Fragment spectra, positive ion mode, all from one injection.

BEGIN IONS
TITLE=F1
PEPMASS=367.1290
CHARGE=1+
251.045 100 C12H12O4P+ (loss of C6H12O2)
59.049 47 C3H7O+
291.076 7 C15H16O4P+ (loss of C3H8O2)
90.976 5
331.187 3
57.033 3
END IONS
C18H24O6P+; most likely C18H23O6P as [M+H]+. No structure assigned. Class: Organic phosphoric acids and derivatives. Estimated probability 0.95. Eluted at 492 s.

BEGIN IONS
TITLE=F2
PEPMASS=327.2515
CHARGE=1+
95.085 100 C7H11+
327.248 91 precursor
81.069 83 C6H9+
217.194 66
67.054 56 C5H7+
109.101 55 C8H13+
235.204 47
121.100 42 C9H13+
133.101 34 C10H13+ (loss of C9H22O4)
135.116 33 C10H15+ (loss of C9H20O4)
END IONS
Level 3: C19H34O4 | [M+H]+ | Avocadyne Acetate or isomer | C#CCCCCCCCCCCCC(O)CC(O)COC(C)=O Ambiguous: Neodihydroprotolichesterinic acid fits too. (Lipids and lipid-like molecules / Fatty Acyls). Eluted at 493 s.

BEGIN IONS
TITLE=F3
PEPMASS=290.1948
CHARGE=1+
227.126 100 C12H19O4+ (loss of C2H9NO)
241.142 49
191.106 47 C12H15O2+ (loss of C2H13NO3)
181.121 38 C11H17O2+ (loss of C3H11NO3)
209.116 28 C12H17O3+ (loss of C2H11NO2)
163.111 26 C11H15O+ (loss of C3H13NO4)
111.043 21 C6H7O2+ (loss of C8H21NO3)
153.126 16 C10H17O+ (loss of C4H11NO4)
109.101 9 C8H13+ (loss of C6H15NO5)
173.095 6 C12H13O+ (loss of C2H15NO4)
END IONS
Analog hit: 4-Oxododecanedioic acid | O=C(O)CCCCCCCC(=O)CCC(=O)O | [M+NH4]+ | delta +28.0313 | +C2H4. Formula C14H24O5, [M+NH4]+. The formula is firmer than the structure. Eluted at 497 s.

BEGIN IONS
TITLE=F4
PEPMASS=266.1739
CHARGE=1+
234.148 100 C14H20NO2+ (loss of CH4O)
266.173 26 precursor
216.137 16 C14H18NO+ (loss of CH6O2)
122.059 13 C7H8NO+ (loss of C8H16O2)
206.153 9 C13H20NO+ (loss of C2H4O2)
110.059 4
96.044 3
END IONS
The ion is C15H24NO3+. Estimated probability 1.00. Eluted at 498 s.

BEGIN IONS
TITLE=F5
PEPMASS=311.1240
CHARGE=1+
311.125 100 precursor
109.101 56 C8H13+
72.950 51
129.054 34 C6H9O3+ (loss of C8H15KO2)
95.085 25 C7H11+
81.069 25 C6H9+
293.173 23
87.044 23 C4H7O2+
121.101 21 C9H13+ (loss of C5H11KO5)
165.127 21 C11H17O+ (loss of C3H7KO4)
END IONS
C14H24KO5+; most likely C14H24O5 as [M+K]+. No structure assigned. Another ion of the same compound would help confirm this. Estimated probability 0.91. Eluted at 500 s.

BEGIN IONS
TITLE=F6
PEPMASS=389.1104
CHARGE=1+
389.110 100 precursor
273.027 60 C12H11NaO4P+ (loss of C6H12O2)
123.080 3 C8H11O+
107.085 3 C8H11+
125.095 3 C8H13O+
109.101 2 C8H13+
109.064 2
95.085 2
59.049 2
81.069 2
END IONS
C18H23NaO6P+; most likely C18H23O6P as [M+Na]+. No structure assigned. Class: Organic phosphoric acids and derivatives. Another ion of the same compound would help confirm this. Estimated probability 0.91. Eluted at 504 s.

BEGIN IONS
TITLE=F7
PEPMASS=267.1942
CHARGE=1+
267.194 100 precursor
249.184 84 C16H25O2+ (loss of H2O)
123.080 25 C8H11O+ (loss of C8H16O2)
81.069 23 C6H9+ (loss of C10H18O3)
71.049 21 C4H7O+ (loss of C12H20O2)
109.064 17 C7H9O+ (loss of C9H18O2)
95.085 16 C7H11+ (loss of C9H16O3)
107.085 14 C8H11+ (loss of C8H16O3)
93.069 14 C7H9+ (loss of C9H18O3)
121.100 13 C9H13+ (loss of C7H14O3)
END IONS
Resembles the [M+H-2H2O]+ spectrum of FA 18:2;O3 (m/z 293.2111); the precursor differs by -C2H2. That gives C16H27O3+. The scaffold is a hypothesis. Eluted at 506 s.

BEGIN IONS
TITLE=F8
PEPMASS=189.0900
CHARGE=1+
189.090 100 precursor
161.095 40 C11H13O+ (loss of CO)
171.079 32 C12H11O+ (loss of H2O)
143.085 25 C11H11+ (loss of CH2O2)
107.049 18 C7H7O+ (loss of C5H6O)
91.054 17 C7H7+ (loss of C5H6O2)
146.059 16
133.100 16 C10H13+ (loss of C2O2)
109.028 15 C6H5O2+ (loss of C6H8)
67.054 14 C5H7+ (loss of C7H6O2)
END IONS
The ion is C12H13O2+. Estimated probability 1.00. Eluted at 509 s.

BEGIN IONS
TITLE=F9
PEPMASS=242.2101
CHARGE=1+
95.085 100 C7H11+ (loss of C7H17NO2)
189.163 77 C14H21+ (loss of 2 H2O + NH3)
97.101 75 C7H13+ (loss of C7H15NO2)
109.101 66 C8H13+ (loss of C6H15NO2)
81.069 63 C6H9+ (loss of C8H19NO2)
83.085 55 C6H11+ (loss of C8H17NO2)
207.173 48 C14H23O+ (loss of H2O + NH3)
123.116 43 C9H15+ (loss of C5H13NO2)
69.070 42 C5H9+ (loss of C9H19NO2)
67.054 40 C5H7+ (loss of C9H21NO2)
END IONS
The ion is C14H28NO2+. Estimated probability 1.00. Eluted at 512 s.

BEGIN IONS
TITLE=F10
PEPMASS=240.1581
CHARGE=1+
163.111 100 C11H15O+ (loss of C2H7NO2)
191.106 27 C12H15O2+ (loss of CH7NO)
98.060 10
223.132 5 C13H19O3+ (loss of NH3)
END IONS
The ion is C13H22NO3+. Estimated probability 1.00. Eluted at 515 s.

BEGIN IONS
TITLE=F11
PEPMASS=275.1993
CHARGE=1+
275.199 100 precursor
173.132 43 C13H17+ (loss of C5H10O2)
133.101 29 C10H13+ (loss of C8H14O2)
119.085 27 C9H11+ (loss of C9H16O2)
257.188 25 C18H25O+ (loss of H2O)
135.080 21 C9H11O+ (loss of C9H16O)
121.100 21 C9H13+ (loss of C9H14O2)
159.116 21 C12H15+ (loss of C6H12O2)
147.116 19 C11H15+ (loss of C7H12O2)
107.085 18 C8H11+ (loss of C10H16O2)
END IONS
The ion is C18H27O2+. Class: Prenol lipids. Estimated probability 1.00. Eluted at 519 s.

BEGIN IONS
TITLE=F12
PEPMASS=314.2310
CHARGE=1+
184.132 100 C10H18NO2+ (loss of C7H14O2)
282.205 74 C16H28NO3+ (loss of CH4O)
216.158 54 C11H22NO3+ (loss of C6H10O)
264.194 20 C16H26NO2+ (loss of CH6O2)
166.122 18 C10H16NO+ (loss of C7H16O3)
71.085 8 C5H11+
99.080 7 C6H11O+
109.101 7 C8H13+
167.106 6 C10H15O2+ (loss of C7H17NO2)
130.122 5 C7H16NO+ (loss of C10H16O3)
END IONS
The ion is C17H32NO4+. Estimated probability 0.98. Eluted at 520 s.

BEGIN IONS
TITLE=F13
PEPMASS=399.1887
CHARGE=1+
363.212 100 C19H32NaO5+ (loss of HCl)
399.187 67 precursor
345.202 14
361.197 5
95.086 4
109.101 4
235.129 3
81.070 3
107.085 3
121.100 3
END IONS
C19H33ClNaO5+; most likely C19H33ClO5 as [M+Na]+. No structure assigned. Class: Fatty Acyls. Estimated probability 0.93. Eluted at 523 s.

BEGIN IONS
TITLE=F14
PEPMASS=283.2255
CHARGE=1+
95.085 100 C7H11+ (loss of C10H20O3)
251.199 84
81.069 83 C6H9+
109.101 79 C8H13+ (loss of C9H18O3)
121.100 61 C9H13+ (loss of C8H18O3)
135.116 53 C10H15+ (loss of C7H16O3)
265.178 47
67.054 45 C5H7+
83.085 42 C6H11+
107.085 41 C8H11+ (loss of C9H20O3)
END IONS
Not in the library, but it fragments like FA 18:3;O offset by -12.0000 = -C. So [M+H]+ of C17H30O3. The formula is firmer than the structure. Eluted at 532 s.

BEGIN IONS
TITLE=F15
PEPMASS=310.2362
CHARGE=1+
310.236 100 precursor
138.127 57 C9H16N+ (loss of C9H16O3)
121.100 12 C9H13+ (loss of C9H19NO3)
172.132 6 C9H18NO2+ (loss of C9H14O)
154.122 4 C9H16NO+ (loss of C9H16O2)
95.085 3 C7H11+
292.226 3 C18H30NO2+ (loss of H2O)
109.101 3 C8H13+
173.116 2 C9H17O3+ (loss of C9H15N)
93.069 2
END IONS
The ion is C18H32NO3+. Estimated probability 0.99. Eluted at 537 s.

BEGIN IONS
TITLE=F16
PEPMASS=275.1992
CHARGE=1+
191.142 100 C13H19O+ (loss of C5H8O)
275.200 73 precursor
111.080 23 C7H11O+ (loss of C11H16O)
111.116 16 C8H15+ (loss of C10H12O2)
181.121 16 C11H17O2+ (loss of C7H10)
135.080 13 C9H11O+ (loss of C9H16O)
133.100 10 C10H13+ (loss of C8H14O2)
119.085 9 C9H11+ (loss of C9H16O2)
69.070 9 C5H9+
147.116 9 C11H15+ (loss of C7H12O2)
END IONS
The ion is C18H27O2+. Estimated probability 1.00. Eluted at 543 s.

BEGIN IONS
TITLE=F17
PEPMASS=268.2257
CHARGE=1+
113.095 100 C7H13O+ (loss of C9H17NO)
208.169 75 C13H22NO+ (loss of C3H8O)
251.199 63 C16H27O2+ (loss of NH3)
85.101 55 C6H13+ (loss of C10H17NO2)
81.069 45 C6H9+ (loss of C10H21NO2)
95.085 44 C7H11+ (loss of C9H19NO2)
121.101 43 C9H13+ (loss of C7H17NO2)
155.106 37 C9H15O2+ (loss of C7H15N)
109.101 33 C8H13+ (loss of C8H17NO2)
268.227 28 precursor
END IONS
The ion is C16H30NO2+. Estimated probability 0.98. Eluted at 544 s.

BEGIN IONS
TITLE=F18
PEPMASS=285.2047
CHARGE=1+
217.194 100
235.204 73
95.085 67 C7H11+ (loss of C9H18O4)
81.069 62 C6H9+
69.070 49 C5H9+
109.101 42 C8H13+ (loss of C8H16O4)
133.100 40 C10H13+ (loss of C6H16O4)
249.184 38 C16H25O2+ (loss of 2 H2O)
97.101 37 C7H13+ (loss of C9H16O4)
147.116 36 C11H15+ (loss of C5H14O4)
END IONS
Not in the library, but it fragments like Nephrosteranic acid (CCCCCCCCCCCC1OC(=O)C(C)C1C(=O)O) offset by -14.0157 = -CH2. Formula C16H28O4, [M+H]+. Probably one CH2 fewer (demethylated form or lower homolog); the site is not known. Treat the relationship as a lead only. Eluted at 549 s.

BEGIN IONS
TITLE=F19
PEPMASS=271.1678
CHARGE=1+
271.168 100 precursor
111.080 98 C7H11O+ (loss of C11H12O)
161.095 67 C11H13O+ (loss of C7H10O)
227.142 24 C16H19O+ (loss of C2H4O)
159.080 24 C11H11O+ (loss of C7H12O)
211.147 18 C16H19+ (loss of C2H4O2)
253.157 17 C18H21O+ (loss of H2O)
225.163 12 C17H21+ (loss of CH2O2)
97.064 9 C6H9O+ (loss of C12H14O)
197.130 8
END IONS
The ion is C18H23O2+. Estimated probability 1.00. Eluted at 549 s.

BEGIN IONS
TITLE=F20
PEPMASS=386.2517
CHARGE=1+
109.101 100 C8H13+
354.226 82 C19H32NO5+ (loss of CH4O)
202.143 73 C10H20NO3+ (loss of C10H16O3)
127.111 66 C8H15O+
128.106 33 C7H14NO+
125.095 21 C8H13O+
294.205 20 C17H28NO3+ (loss of C3H8O3)
170.117 19 C9H16NO2+
322.200 19 C18H28NO4+ (loss of C2H8O2)
153.090 17 C9H13O2+
END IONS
The ion is C20H36NO6+. Estimated probability 1.00. Eluted at 550 s.

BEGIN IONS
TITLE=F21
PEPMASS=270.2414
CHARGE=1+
95.085 100 C7H11+ (loss of C9H21NO2)
109.101 78 C8H13+ (loss of C8H19NO2)
81.069 61 C6H9+ (loss of C10H23NO2)
83.085 52 C6H11+ (loss of C10H21NO2)
69.070 45 C5H9+
97.101 39 C7H13+ (loss of C9H19NO2)
270.242 32 precursor
135.116 32 C10H15+ (loss of C6H17NO2)
123.116 31 C9H15+ (loss of C7H17NO2)
235.204 25 C16H27O+ (loss of H2O + NH3)
END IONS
The ion is C16H32NO2+. Estimated probability 0.99. Eluted at 551 s.

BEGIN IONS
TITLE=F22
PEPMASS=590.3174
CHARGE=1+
117.054 100 C5H9O3+
329.267 88 C19H37O4+
343.067 43
57.033 27 C3H5O+
93.054 27 C3H9O3+
190.999 12 C6H7O5S+
555.278 11
219.209 9 C16H27+
237.220 9 C16H29O+
75.044 9 C3H7O2+
END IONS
C25H52NO12S+; most likely C25H48O12S as [M+NH4]+. No structure assigned. Estimated probability 0.91. Eluted at 552 s.

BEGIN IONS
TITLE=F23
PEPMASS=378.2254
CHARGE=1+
301.178 100 C19H25O3+ (loss of C2H7NO2)
347.183 96 C20H27O5+ (loss of CH5N)
329.173 84 C20H25O4+ (loss of CH7NO)
285.147 67 C18H21O3+ (loss of C3H11NO2)
245.116 57 C15H17O3+ (loss of C6H15NO2)
378.224 15 precursor
129.090 14 C7H13O2+
361.199 10 C21H29O5+ (loss of NH3)
215.142 7 C15H19O+ (loss of C6H13NO4)
87.044 7 C4H7O2+
END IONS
C21H32NO5+; most likely C21H28O5 as [M+NH4]+. No structure assigned. Estimated probability 0.98. Eluted at 552 s.

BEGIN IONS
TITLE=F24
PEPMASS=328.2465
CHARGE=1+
155.106 100 C9H15O2+ (loss of C9H19NO2)
251.199 74 C16H27O2+ (loss of C2H7NO2)
113.095 61 C7H13O+
223.204 28 C15H27O+ (loss of C3H7NO3)
121.100 27 C9H13+
141.127 26 C9H17O+ (loss of C9H17NO3)
205.194 26 C15H25+ (loss of C3H9NO4)
283.225 26 C17H31O3+ (loss of CH3NO)
139.111 25 C9H15O+ (loss of C9H19NO3)
296.219 24
END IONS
The ion is C18H34NO4+. Estimated probability 0.90. Eluted at 552 s.

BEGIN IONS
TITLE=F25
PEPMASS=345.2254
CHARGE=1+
203.127 100 C10H19O4+ (loss of C8H14O2)
125.095 88 C8H13O+
97.101 49 C7H13+
189.111 20 C9H17O4+ (loss of C9H16O2)
153.090 18 C9H13O2+ (loss of C9H20O4)
107.085 18 C8H11+
135.080 16 C9H11O+
83.085 15 C6H11+
157.121 11 C9H17O2+ (loss of C9H16O4)
55.054 9 C4H7+
END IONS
C18H33O6+; most likely C18H32O6 as [M+H]+. No structure assigned. Estimated probability 0.98. Eluted at 559 s.

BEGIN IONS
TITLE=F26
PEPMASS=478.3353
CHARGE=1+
478.336 100 precursor
284.293 70 C18H38NO+ (loss of C6H10O7)
302.304 49 C18H40NO2+ (loss of C6H8O6)
60.044 45 C2H6NO+
460.324 25 C24H46NO7+ (loss of H2O)
326.304 18 C20H40NO2+ (loss of C4H8O6)
367.306 15
95.085 13 C7H11+
266.283 12 C18H36N+
102.054 11 C4H8NO2+
END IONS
The ion is C24H48NO8+. Estimated probability 0.96. Eluted at 561 s.

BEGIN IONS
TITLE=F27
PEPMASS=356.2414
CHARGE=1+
289.178 100 C18H25O3+ (loss of CH9NO2)
109.101 50 C8H13+
205.121 48
95.085 40 C7H11+
81.069 36 C6H9+
321.204 33 C19H29O4+ (loss of H2O + NH3)
186.148 32 C10H20NO2+ (loss of C9H14O3)
137.095 29 C9H13O+
168.138 28 C10H18NO+ (loss of C9H16O4)
67.054 25 C5H7+
END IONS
The ion is C19H34NO5+. Estimated probability 0.98. Eluted at 564 s.

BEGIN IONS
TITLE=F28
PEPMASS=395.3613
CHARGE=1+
395.362 100 precursor
197.200 49 C12H25N2+ (loss of C12H22O2)
377.351 36 C24H45N2O+ (loss of H2O)
180.174 4 C12H22N+
198.184 4 C12H24NO+ (loss of C12H23NO)
95.085 3 C7H11+
107.085 3 C8H11+
81.069 3 C6H9+
121.100 3 C9H13+
109.100 3 C8H13+
END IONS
Ion formula probably C24H47N2O2+. Estimated probability 0.78. Eluted at 567 s.

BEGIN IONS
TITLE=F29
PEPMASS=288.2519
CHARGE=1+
235.204 100 C16H27O+ (loss of 2 H2O + NH3)
217.194 92 C16H25+ (loss of H9NO3)
97.101 40 C7H13+ (loss of C9H21NO3)
83.085 39 C6H11+
69.070 39 C5H9+
95.085 32 C7H11+ (loss of C9H23NO3)
81.069 26 C6H9+
133.100 25 C10H13+ (loss of C6H21NO3)
111.116 24
109.101 23 C8H13+ (loss of C8H21NO3)
END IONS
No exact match. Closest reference: Nephrosteranic acid, CCCCCCCCCCCC1OC(=O)C(C)C1C(=O)O ([M+NH4]+ 316.2482), shifted by -27.9949 (-CO). So [M+NH4]+ of C16H30O3. Treat the relationship as a lead only. Eluted at 570 s.

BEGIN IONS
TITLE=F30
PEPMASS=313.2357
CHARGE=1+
295.225 100 C18H31O3+ (loss of H2O)
109.101 57 C8H13+
277.215 45 C18H29O2+ (loss of 2 H2O)
95.085 28 C7H11+
67.054 24 C5H7+
81.069 22 C6H9+
127.111 22
113.095 21 C7H13O+
121.101 18 C9H13+ (loss of C9H20O4)
107.085 16 C8H11+
END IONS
Level 3: related to the [M+H-H2O]+ ion of 8-hydroxy-8-(3-octyloxiran-2-yl)octanoic acid, CCCCCCCCC1OC1C(O)CCCCCCC(=O)O, with +O (+15.9949 Da). Ion formula C18H33O4+. The formula is firmer than the structure. Eluted at 572 s.

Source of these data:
Source given for the study: environmental samples
Sample metadata: method: laboratory 30; extract: PPL solid-phase extraction; material: algae extract
Title: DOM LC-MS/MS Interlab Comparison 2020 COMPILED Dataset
